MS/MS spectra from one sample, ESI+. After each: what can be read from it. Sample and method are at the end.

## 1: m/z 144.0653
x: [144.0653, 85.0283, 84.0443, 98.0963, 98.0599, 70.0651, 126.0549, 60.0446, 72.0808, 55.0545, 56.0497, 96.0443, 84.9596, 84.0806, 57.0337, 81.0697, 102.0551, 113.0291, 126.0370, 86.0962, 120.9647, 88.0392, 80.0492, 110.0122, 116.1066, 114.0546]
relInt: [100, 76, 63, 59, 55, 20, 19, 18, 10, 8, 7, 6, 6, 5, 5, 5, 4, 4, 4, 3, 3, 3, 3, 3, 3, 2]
Ion formula C6H10NO3+; adduct and structure open. Observed at 6.0 min.
Assigned peaks: 144.0653: C6H10NO3+ (precursor); 126.0549: C6H8NO2+ (loss of H2O); 102.0551: C4H8NO2+ (loss of C2H2O); 98.0599: C5H8NO+ (loss of CH2O2); 96.0443: C5H6NO+ (loss of CH4O2); 85.0283: C4H5O2+ (loss of C2H5NO); 84.0443: C4H6NO+ (loss of C2H4O2); 72.0808: C4H10N+ (loss of C2O3); 70.0651: C4H8N+ (loss of C2H2O3); 60.0446: C2H6NO+ (loss of C4H4O2); 57.0337: C3H5O+ (loss of C3H5NO2); 56.0497: C3H6N+ (loss of C3H4O3); 55.0545: C4H7+ (loss of C2H3NO3)

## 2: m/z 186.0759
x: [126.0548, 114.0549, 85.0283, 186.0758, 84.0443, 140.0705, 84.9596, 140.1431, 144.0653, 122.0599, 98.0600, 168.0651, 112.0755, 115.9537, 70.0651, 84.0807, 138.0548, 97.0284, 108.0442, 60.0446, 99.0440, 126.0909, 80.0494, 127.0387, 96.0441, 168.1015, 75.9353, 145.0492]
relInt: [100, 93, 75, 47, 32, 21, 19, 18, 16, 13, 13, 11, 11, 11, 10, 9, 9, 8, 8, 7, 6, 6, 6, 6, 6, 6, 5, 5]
Ion formula C8H12NO4+; adduct and structure open. Observed at 6.0 min.
Assigned peaks: 186.0758: C8H12NO4+ (precursor); 168.0651: C8H10NO3+ (loss of H2O); 145.0492: C6H9O4+ (loss of C2H3N); 144.0653: C6H10NO3+ (loss of C2H2O); 140.0705: C7H10NO2+ (loss of CH2O2); 138.0548: C7H8NO2+ (loss of CH4O2); 127.0387: C6H7O3+ (loss of C2H5NO); 126.0548: C6H8NO2+ (loss of C2H4O2); 122.0599: C7H8NO+ (loss of CH2O2 + H2O); 114.0549: C5H8NO2+ (loss of C3H4O2); 112.0755: C6H10NO+ (loss of C2H2O3); 108.0442: C6H6NO+ (loss of C2H6O3); 99.0440: C5H7O2+ (loss of C3H5NO2); 98.0600: C5H8NO+ (loss of C3H4O3); 97.0284: C5H5O2+ (loss of C3H7NO2); 96.0441: C5H6NO+ (loss of C3H6O3); 85.0283: C4H5O2+; 84.0807: C5H10N+; 84.0443: C4H6NO+; 80.0494: C5H6N+; 70.0651: C4H8N+; 60.0446: C2H6NO+

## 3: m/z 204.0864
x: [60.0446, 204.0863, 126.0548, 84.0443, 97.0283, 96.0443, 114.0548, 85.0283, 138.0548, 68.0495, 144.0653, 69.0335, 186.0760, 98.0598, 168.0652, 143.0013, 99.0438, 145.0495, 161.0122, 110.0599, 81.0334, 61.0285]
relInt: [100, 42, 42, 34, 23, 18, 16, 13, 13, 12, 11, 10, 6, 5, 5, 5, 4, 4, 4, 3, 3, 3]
Ion formula C8H14NO5+; adduct and structure open. Observed at 6.0 min.
Assigned peaks: 204.0863: C8H14NO5+ (precursor); 186.0760: C8H12NO4+ (loss of H2O); 168.0652: C8H10NO3+ (loss of 2 H2O); 144.0653: C6H10NO3+ (loss of C2H4O2); 138.0548: C7H8NO2+ (loss of CH6O3); 126.0548: C6H8NO2+ (loss of C2H6O3); 114.0548: C5H8NO2+ (loss of C3H6O3); 99.0438: C5H7O2+; 98.0598: C5H8NO+; 97.0283: C5H5O2+; 96.0443: C5H6NO+; 85.0283: C4H5O2+; 84.0443: C4H6NO+; 69.0335: C4H5O+; 68.0495: C4H6N+; 60.0446: C2H6NO+

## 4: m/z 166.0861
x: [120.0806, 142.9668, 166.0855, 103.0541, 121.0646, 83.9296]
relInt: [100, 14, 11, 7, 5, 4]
Ion formula C9H12NO2+; adduct and structure open. Observed at 6.0 min.
Assigned peaks: 166.0855: C9H12NO2+ (precursor); 121.0646: C8H9O+ (loss of CH3NO); 120.0806: C8H10N+ (loss of CH2O2); 103.0541: C8H7+ (loss of CH5NO2)

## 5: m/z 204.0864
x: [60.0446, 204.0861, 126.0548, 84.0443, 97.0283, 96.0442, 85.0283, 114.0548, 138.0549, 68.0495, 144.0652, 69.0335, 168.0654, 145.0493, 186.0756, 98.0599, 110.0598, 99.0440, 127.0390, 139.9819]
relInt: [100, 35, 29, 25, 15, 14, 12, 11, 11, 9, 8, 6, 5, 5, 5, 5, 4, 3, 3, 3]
Ion formula C8H14NO5+; adduct and structure open. Observed at 6.1 min.
Assigned peaks: 204.0861: C8H14NO5+ (precursor); 186.0756: C8H12NO4+ (loss of H2O); 168.0654: C8H10NO3+ (loss of 2 H2O); 145.0493: C6H9O4+ (loss of C2H5NO); 144.0652: C6H10NO3+ (loss of C2H4O2); 138.0549: C7H8NO2+ (loss of CH6O3); 126.0548: C6H8NO2+ (loss of C2H6O3); 114.0548: C5H8NO2+ (loss of C3H6O3); 98.0599: C5H8NO+; 97.0283: C5H5O2+; 96.0442: C5H6NO+; 85.0283: C4H5O2+; 84.0443: C4H6NO+; 69.0335: C4H5O+; 68.0495: C4H6N+; 60.0446: C2H6NO+

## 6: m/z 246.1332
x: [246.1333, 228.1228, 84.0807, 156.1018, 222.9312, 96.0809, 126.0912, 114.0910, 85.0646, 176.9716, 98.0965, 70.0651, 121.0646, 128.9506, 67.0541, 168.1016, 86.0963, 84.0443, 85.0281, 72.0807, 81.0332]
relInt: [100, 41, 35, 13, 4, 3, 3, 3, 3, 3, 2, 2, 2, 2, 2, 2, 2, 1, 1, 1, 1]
Ion formula C11H20NO5+; adduct and structure open. Observed at 6.3 min.
Assigned peaks: 246.1333: C11H20NO5+ (precursor); 228.1228: C11H18NO4+ (loss of H2O); 168.1016: C9H14NO2+ (loss of C2H6O3); 156.1018: C8H14NO2+ (loss of C3H6O3); 126.0912: C7H12NO+; 121.0646: C8H9O+; 114.0910: C6H12NO+; 98.0965: C6H12N+; 96.0809: C6H10N+; 86.0963: C5H12N+; 85.0646: C5H9O+; 84.0807: C5H10N+; 70.0651: C4H8N+; 67.0541: C5H7+

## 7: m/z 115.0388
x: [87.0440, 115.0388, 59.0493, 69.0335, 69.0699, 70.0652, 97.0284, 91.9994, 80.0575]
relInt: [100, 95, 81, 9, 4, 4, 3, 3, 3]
Likely formula C5H6O3 ([M+H]+, ion C5H7O3+). Observed at 6.1 min.
Assigned peaks: 115.0388: C5H7O3+ (precursor); 87.0440: C4H7O2+ (loss of CO); 69.0335: C4H5O+ (loss of CH2O2); 59.0493: C3H7O+ (loss of C2O2)

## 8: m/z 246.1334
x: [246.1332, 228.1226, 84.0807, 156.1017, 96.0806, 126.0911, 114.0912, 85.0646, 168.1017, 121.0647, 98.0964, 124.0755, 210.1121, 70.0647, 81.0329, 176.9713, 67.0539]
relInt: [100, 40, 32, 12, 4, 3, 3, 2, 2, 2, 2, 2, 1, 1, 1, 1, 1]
Ion formula C11H20NO5+; adduct and structure open. Observed at 6.1 min.
Assigned peaks: 246.1332: C11H20NO5+ (precursor); 228.1226: C11H18NO4+ (loss of H2O); 168.1017: C9H14NO2+ (loss of C2H6O3); 156.1017: C8H14NO2+ (loss of C3H6O3); 126.0911: C7H12NO+; 121.0647: C8H9O+; 114.0912: C6H12NO+; 98.0964: C6H12N+; 96.0806: C6H10N+; 85.0646: C5H9O+; 84.0807: C5H10N+

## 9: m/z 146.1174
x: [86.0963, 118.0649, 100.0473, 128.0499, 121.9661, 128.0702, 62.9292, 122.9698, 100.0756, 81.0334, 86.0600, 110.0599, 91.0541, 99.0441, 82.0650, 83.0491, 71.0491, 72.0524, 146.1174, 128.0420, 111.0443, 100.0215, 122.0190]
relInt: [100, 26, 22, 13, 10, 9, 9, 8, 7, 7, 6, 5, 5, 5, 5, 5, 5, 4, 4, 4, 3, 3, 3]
Ion formula C7H16NO2+; adduct and structure open. Likely class: Carboxylic acids and derivatives. Observed at 6.4 min.
Assigned peaks: 146.1174: C7H16NO2+ (precursor); 100.0756: C5H10NO+ (loss of C2H6O); 86.0963: C5H12N+ (loss of C2H4O2); 86.0600: C4H8NO+ (loss of C3H8O); 83.0491: C5H7O+ (loss of C2H9NO); 82.0650: C5H8N+ (loss of C2H8O2); 71.0491: C4H7O+ (loss of C3H9NO)

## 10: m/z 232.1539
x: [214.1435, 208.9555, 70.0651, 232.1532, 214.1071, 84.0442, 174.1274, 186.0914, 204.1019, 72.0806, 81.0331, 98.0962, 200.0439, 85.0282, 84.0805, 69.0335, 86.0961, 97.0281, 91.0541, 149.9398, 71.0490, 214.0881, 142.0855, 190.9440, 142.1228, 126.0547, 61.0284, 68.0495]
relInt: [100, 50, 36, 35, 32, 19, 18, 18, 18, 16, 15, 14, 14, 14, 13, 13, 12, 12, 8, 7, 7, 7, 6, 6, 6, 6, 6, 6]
Ion formula C11H22NO4+; adduct and structure open. Observed at 6.2 min.
Assigned peaks: 232.1532: C11H22NO4+ (precursor); 214.1435: C11H20NO3+ (loss of H2O); 142.1228: C8H16NO+ (loss of C3H6O3); 142.0855: C7H12NO2+ (loss of C4H10O2); 126.0547: C6H8NO2+; 98.0962: C6H12N+; 97.0281: C5H5O2+; 91.0541: C7H7+; 86.0961: C5H12N+; 85.0282: C4H5O2+; 84.0805: C5H10N+; 84.0442: C4H6NO+; 81.0331: C5H5O+; 72.0806: C4H10N+; 71.0490: C4H7O+; 70.0651: C4H8N+; 69.0335: C4H5O+; 68.0495: C4H6N+; 61.0284: C2H5O2+

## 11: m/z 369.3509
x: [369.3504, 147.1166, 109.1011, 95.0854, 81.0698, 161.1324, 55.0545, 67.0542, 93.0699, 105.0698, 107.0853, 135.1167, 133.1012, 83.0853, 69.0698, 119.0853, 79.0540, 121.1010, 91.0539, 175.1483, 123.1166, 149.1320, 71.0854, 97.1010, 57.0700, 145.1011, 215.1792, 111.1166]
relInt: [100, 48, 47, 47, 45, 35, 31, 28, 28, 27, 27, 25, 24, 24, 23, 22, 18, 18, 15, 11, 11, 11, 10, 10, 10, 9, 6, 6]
Ion formula C27H45+; adduct and structure open. Observed at 6.0 min.
Assigned peaks: 369.3504: C27H45+ (precursor); 215.1792: C16H23+; 175.1483: C13H19+; 161.1324: C12H17+; 149.1320: C11H17+; 147.1166: C11H15+; 145.1011: C11H13+; 135.1167: C10H15+; 133.1012: C10H13+; 123.1166: C9H15+; 121.1010: C9H13+; 119.0853: C9H11+; 111.1166: C8H15+; 109.1011: C8H13+; 107.0853: C8H11+; 105.0698: C8H9+; 97.1010: C7H13+; 95.0854: C7H11+; 93.0699: C7H9+; 91.0539: C7H7+; 83.0853: C6H11+; 81.0698: C6H9+; 79.0540: C6H7+; 71.0854: C5H11+; 69.0698: C5H9+; 67.0542: C5H7+; 57.0700: C4H9+; 55.0545: C4H7+

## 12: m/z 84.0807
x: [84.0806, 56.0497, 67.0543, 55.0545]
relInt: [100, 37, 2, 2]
Ion formula C5H10N+; adduct and structure open. Observed at 6.0 min.
Assigned peaks: 84.0806: C5H10N+ (precursor); 67.0543: C5H7+ (loss of NH3); 56.0497: C3H6N+ (loss of C2H4); 55.0545: C4H7+ (loss of CH3N)

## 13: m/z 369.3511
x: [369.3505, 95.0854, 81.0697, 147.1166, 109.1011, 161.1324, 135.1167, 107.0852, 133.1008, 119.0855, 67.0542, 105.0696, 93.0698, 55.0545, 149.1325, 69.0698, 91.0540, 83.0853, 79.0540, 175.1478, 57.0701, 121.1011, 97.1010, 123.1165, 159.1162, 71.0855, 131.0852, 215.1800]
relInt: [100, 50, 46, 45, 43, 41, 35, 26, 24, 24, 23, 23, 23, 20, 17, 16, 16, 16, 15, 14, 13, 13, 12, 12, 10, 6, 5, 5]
Ion formula C27H45+; adduct and structure open. Observed at 6.4 min.
Assigned peaks: 369.3505: C27H45+ (precursor); 215.1800: C16H23+; 175.1478: C13H19+; 161.1324: C12H17+; 159.1162: C12H15+; 149.1325: C11H17+; 147.1166: C11H15+; 135.1167: C10H15+; 133.1008: C10H13+; 131.0852: C10H11+; 123.1165: C9H15+; 121.1011: C9H13+; 119.0855: C9H11+; 109.1011: C8H13+; 107.0852: C8H11+; 105.0696: C8H9+; 97.1010: C7H13+; 95.0854: C7H11+; 93.0698: C7H9+; 91.0540: C7H7+; 83.0853: C6H11+; 81.0697: C6H9+; 79.0540: C6H7+; 71.0855: C5H11+; 69.0698: C5H9+; 67.0542: C5H7+; 57.0701: C4H9+; 55.0545: C4H7+

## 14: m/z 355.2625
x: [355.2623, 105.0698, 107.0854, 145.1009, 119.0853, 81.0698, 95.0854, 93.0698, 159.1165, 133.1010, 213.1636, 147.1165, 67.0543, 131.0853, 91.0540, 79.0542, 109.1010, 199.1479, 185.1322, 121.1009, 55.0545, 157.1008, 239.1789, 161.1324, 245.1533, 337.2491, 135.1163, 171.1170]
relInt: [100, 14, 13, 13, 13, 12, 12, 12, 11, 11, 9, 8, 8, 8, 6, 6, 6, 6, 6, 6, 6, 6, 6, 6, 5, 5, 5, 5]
Ion formula C24H35O2+; adduct and structure open. Observed at 6.1 min.
Assigned peaks: 355.2623: C24H35O2+ (precursor); 245.1533: C16H21O2+; 239.1789: C18H23+; 213.1636: C16H21+; 199.1479: C15H19+; 185.1322: C14H17+; 171.1170: C13H15+; 161.1324: C12H17+; 159.1165: C12H15+; 157.1008: C12H13+; 147.1165: C11H15+; 145.1009: C11H13+; 135.1163: C10H15+; 133.1010: C10H13+; 131.0853: C10H11+; 121.1009: C9H13+; 119.0853: C9H11+; 109.1010: C8H13+; 107.0854: C8H11+; 105.0698: C8H9+; 95.0854: C7H11+; 93.0698: C7H9+; 91.0540: C7H7+; 81.0698: C6H9+; 79.0542: C6H7+; 67.0543: C5H7+; 55.0545: C4H7+

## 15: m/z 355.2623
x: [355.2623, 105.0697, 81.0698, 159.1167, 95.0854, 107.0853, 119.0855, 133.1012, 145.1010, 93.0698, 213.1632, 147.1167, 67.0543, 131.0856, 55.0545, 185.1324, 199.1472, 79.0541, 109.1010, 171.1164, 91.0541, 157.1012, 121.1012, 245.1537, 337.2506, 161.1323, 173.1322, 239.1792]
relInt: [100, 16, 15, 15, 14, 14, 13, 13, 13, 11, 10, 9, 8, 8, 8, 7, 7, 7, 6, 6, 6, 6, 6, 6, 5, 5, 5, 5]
Ion formula C24H35O2+; adduct and structure open. Observed at 6.3 min.
Assigned peaks: 355.2623: C24H35O2+ (precursor); 245.1537: C16H21O2+; 239.1792: C18H23+; 213.1632: C16H21+; 199.1472: C15H19+; 185.1324: C14H17+; 173.1322: C13H17+; 171.1164: C13H15+; 161.1323: C12H17+; 159.1167: C12H15+; 157.1012: C12H13+; 147.1167: C11H15+; 145.1010: C11H13+; 133.1012: C10H13+; 131.0856: C10H11+; 121.1012: C9H13+; 119.0855: C9H11+; 109.1010: C8H13+; 107.0853: C8H11+; 105.0697: C8H9+; 95.0854: C7H11+; 93.0698: C7H9+; 91.0541: C7H7+; 81.0698: C6H9+; 79.0541: C6H7+; 67.0543: C5H7+; 55.0545: C4H7+

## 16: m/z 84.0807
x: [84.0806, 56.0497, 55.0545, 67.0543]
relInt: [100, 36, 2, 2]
Ion formula C5H10N+; adduct and structure open. Observed at 6.2 min.
Assigned peaks: 84.0806: C5H10N+ (precursor); 67.0543: C5H7+ (loss of NH3); 56.0497: C3H6N+ (loss of C2H4); 55.0545: C4H7+ (loss of CH3N)

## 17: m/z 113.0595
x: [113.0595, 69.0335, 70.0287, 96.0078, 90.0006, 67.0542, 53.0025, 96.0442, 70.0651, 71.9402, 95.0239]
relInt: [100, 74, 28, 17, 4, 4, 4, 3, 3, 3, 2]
Ion formula C6H9O2+; adduct and structure open. Observed at 6.2 min.
Chance of each structure for C6H10O3 [M+H-H2O]+: (Hydroxyethyl)methacrylate, C=C(C)C(=O)OCCO (49%); other (51%)
Assigned peaks: 113.0595: C6H9O2+ (precursor); 69.0335: C4H5O+ (loss of C2H4O); 67.0542: C5H7+ (loss of CH2O2); 53.0025: C3HO+ (loss of C3H8O)

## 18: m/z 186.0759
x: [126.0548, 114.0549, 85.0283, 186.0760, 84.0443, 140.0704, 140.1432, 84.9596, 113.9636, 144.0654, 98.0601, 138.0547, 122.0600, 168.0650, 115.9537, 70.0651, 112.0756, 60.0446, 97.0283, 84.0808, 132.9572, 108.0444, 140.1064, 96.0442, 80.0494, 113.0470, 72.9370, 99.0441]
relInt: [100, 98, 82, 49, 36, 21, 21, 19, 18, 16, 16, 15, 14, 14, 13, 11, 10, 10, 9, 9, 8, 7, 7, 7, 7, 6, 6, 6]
Ion formula C8H12NO4+; adduct and structure open. Observed at 6.2 min.
Assigned peaks: 186.0760: C8H12NO4+ (precursor); 168.0650: C8H10NO3+ (loss of H2O); 144.0654: C6H10NO3+ (loss of C2H2O); 140.0704: C7H10NO2+ (loss of CH2O2); 138.0547: C7H8NO2+ (loss of CH4O2); 126.0548: C6H8NO2+ (loss of C2H4O2); 122.0600: C7H8NO+ (loss of CH2O2 + H2O); 114.0549: C5H8NO2+ (loss of C3H4O2); 112.0756: C6H10NO+ (loss of C2H2O3); 108.0444: C6H6NO+ (loss of C2H6O3); 99.0441: C5H7O2+ (loss of C3H5NO2); 98.0601: C5H8NO+ (loss of C3H4O3); 97.0283: C5H5O2+ (loss of C3H7NO2); 96.0442: C5H6NO+ (loss of C3H6O3); 85.0283: C4H5O2+; 84.0808: C5H10N+; 84.0443: C4H6NO+; 80.0494: C5H6N+; 70.0651: C4H8N+; 60.0446: C2H6NO+

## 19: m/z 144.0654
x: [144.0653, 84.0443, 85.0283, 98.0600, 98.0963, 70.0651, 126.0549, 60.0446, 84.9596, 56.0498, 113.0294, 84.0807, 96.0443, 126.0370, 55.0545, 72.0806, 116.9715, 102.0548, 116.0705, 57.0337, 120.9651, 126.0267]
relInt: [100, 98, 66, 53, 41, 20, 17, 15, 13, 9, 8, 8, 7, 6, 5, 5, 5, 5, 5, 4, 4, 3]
Ion formula C6H10NO3+; adduct and structure open. Possibly formed in the source. Observed at 6.4 min.
Assigned peaks: 144.0653: C6H10NO3+ (precursor); 126.0549: C6H8NO2+ (loss of H2O); 116.0705: C5H10NO2+ (loss of CO); 102.0548: C4H8NO2+ (loss of C2H2O); 98.0600: C5H8NO+ (loss of CH2O2); 96.0443: C5H6NO+ (loss of CH4O2); 85.0283: C4H5O2+ (loss of C2H5NO); 84.0443: C4H6NO+ (loss of C2H4O2); 72.0806: C4H10N+ (loss of C2O3); 70.0651: C4H8N+ (loss of C2H2O3); 60.0446: C2H6NO+ (loss of C4H4O2); 57.0337: C3H5O+ (loss of C3H5NO2); 56.0498: C3H6N+ (loss of C3H4O3); 55.0545: C4H7+ (loss of C2H3NO3)

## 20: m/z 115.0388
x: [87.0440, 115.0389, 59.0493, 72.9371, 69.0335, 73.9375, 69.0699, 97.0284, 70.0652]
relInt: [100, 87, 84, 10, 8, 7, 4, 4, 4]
Ion formula C5H7O3+; adduct and structure open. Possibly formed in the source. Observed at 6.3 min.
Assigned peaks: 115.0389: C5H7O3+ (precursor); 87.0440: C4H7O2+ (loss of CO); 69.0335: C4H5O+ (loss of CH2O2); 59.0493: C3H7O+ (loss of C2O2)

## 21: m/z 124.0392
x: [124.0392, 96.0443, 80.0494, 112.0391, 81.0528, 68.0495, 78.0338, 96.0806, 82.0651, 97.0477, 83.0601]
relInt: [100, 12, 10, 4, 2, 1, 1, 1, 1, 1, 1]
Ion formula C6H6NO2+; adduct and structure open. Likely class: Pyridines and derivatives. Observed at 6.3 min.
Assigned peaks: 124.0392: C6H6NO2+ (precursor); 96.0443: C5H6NO+ (loss of CO); 80.0494: C5H6N+ (loss of CO2); 78.0338: C5H4N+ (loss of CH2O2); 68.0495: C4H6N+ (loss of C2O2)

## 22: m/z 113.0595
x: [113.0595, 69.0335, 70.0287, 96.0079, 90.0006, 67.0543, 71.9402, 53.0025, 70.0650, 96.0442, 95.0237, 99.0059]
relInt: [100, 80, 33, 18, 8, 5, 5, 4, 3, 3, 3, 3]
Ion formula C6H9O2+; adduct and structure open. Observed at 6.3 min.
Chance of each structure for C6H10O3 [M+H-H2O]+: (Hydroxyethyl)methacrylate, C=C(C)C(=O)OCCO (49%); other (51%)
Assigned peaks: 113.0595: C6H9O2+ (precursor); 69.0335: C4H5O+ (loss of C2H4O); 67.0543: C5H7+ (loss of CH2O2); 53.0025: C3HO+ (loss of C3H8O)

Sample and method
Organism or sample type: Mus musculus
Mass spectrometer: Q Exactive
Sample: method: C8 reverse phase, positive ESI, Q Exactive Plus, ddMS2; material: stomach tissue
Dataset: Mice GIMap Stomach Positive
Repository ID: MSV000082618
